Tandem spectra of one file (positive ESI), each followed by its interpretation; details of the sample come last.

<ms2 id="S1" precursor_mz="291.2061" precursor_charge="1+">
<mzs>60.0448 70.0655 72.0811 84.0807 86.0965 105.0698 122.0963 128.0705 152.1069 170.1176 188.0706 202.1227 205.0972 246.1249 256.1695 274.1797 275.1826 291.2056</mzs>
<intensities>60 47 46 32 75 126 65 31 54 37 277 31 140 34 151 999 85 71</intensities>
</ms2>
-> Tentative composition C17H27N2O2+. Confidence 0.63. RT 72 s.
Annotated peaks: 60.0448 C2H6NO+; 70.0655 C4H8N+; 72.0811 C4H10N+; 86.0965 C5H12N+; 105.0698 C8H9+; 122.0963 C8H12N+; 152.1069 C9H14NO+; 205.0972 C11H13N2O2+ (C6H14 lost); 256.1695 C17H22NO+ (H2O + NH3 lost); 274.1797 C17H24NO2+ (NH3 lost); 291.2056 C17H27N2O2+ (precursor)

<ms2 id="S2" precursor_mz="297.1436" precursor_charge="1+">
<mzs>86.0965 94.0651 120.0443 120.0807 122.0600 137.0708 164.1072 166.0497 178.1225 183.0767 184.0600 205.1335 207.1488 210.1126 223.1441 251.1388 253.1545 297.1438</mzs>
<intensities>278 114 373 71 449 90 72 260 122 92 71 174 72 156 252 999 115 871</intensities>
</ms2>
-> C14H21N2O5+; most likely C14H20N2O5 as [M+H]+. No structure assigned. Class: Carboxylic acids and derivatives. Confidence 0.95. RT 73 s.
Annotated peaks: 86.0965 C5H12N+; 94.0651 C6H8N+; 120.0443 C7H6NO+; 120.0807 C8H10N+; 122.0600 C7H8NO+; 137.0708 C7H9N2O+; 164.1072 C10H14NO+; 166.0497 C8H8NO3+; 178.1225 C11H16NO+; 183.0767 C8H11N2O3+; 184.0600 C8H10NO4+; 205.1335 C12H17N2O+ (C2H4O4 lost); 207.1488 C12H19N2O+ (C2H2O4 lost); 210.1126 C11H16NO3+ (C3H5NO2 lost); 223.1441 C12H19N2O2+ (C2H2O3 lost); 251.1388 C13H19N2O3+ (CH2O2 lost); 253.1545 C13H21N2O3+ (CO2 lost); 297.1438 C14H21N2O5+ (precursor)

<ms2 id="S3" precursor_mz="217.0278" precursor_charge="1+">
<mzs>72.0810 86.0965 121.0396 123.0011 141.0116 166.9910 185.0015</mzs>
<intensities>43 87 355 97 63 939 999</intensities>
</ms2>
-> Tentative composition C7H9N2O4S+. Confidence 0.60. RT 72 s.
Annotated peaks: 121.0396 C6H5N2O+ (CH4O3S lost); 123.0011 C5H3N2S+ (C2H6O4 lost); 141.0116 C5H5N2OS+ (C2H4O3 lost); 185.0015 C6H5N2O3S+ (CH4O lost)

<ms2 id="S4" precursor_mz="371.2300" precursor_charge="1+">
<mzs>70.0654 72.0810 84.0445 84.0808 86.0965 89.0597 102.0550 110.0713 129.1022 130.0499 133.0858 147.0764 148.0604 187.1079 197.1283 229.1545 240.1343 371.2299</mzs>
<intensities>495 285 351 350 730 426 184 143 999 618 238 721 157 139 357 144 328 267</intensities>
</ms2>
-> Ion formula C17H31N4O5+; adduct and structure open. Confidence 0.97. RT 84 s.
Annotated peaks: 70.0654 C4H8N+; 72.0810 C4H10N+; 84.0445 C4H6NO+; 84.0808 C5H10N+; 86.0965 C5H12N+; 102.0550 C4H8NO2+; 110.0713 C5H8N3+; 129.1022 C6H13N2O+; 130.0499 C5H8NO3+; 147.0764 C5H11N2O3+; 148.0604 C5H10NO4+; 187.1079 C8H15N2O3+; 197.1283 C10H17N2O2+; 229.1545 C11H21N2O3+; 240.1343 C11H18N3O3+; 371.2299 C17H31N4O5+ (precursor)

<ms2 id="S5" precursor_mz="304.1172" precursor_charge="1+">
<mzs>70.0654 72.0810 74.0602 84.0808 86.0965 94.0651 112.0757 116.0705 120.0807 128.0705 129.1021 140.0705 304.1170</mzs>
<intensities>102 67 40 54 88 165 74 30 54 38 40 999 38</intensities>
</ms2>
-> Tentative composition C16H18NO5+. Confidence 0.69. RT 82 s.
Annotated peaks: 70.0654 C4H8N+; 72.0810 C4H10N+; 74.0602 C3H8NO+; 84.0808 C5H10N+; 86.0965 C5H12N+; 94.0651 C6H8N+; 112.0757 C6H10NO+; 120.0807 C8H10N+; 140.0705 C7H10NO2+; 304.1170 C16H18NO5+ (precursor)

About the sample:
Source given for the study: environmental samples
Acquired on: Q Exactive
Preparation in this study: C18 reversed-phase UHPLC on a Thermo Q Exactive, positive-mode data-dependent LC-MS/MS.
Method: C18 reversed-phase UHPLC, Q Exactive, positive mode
Data set: EMP 500 Metabolomics
MassIVE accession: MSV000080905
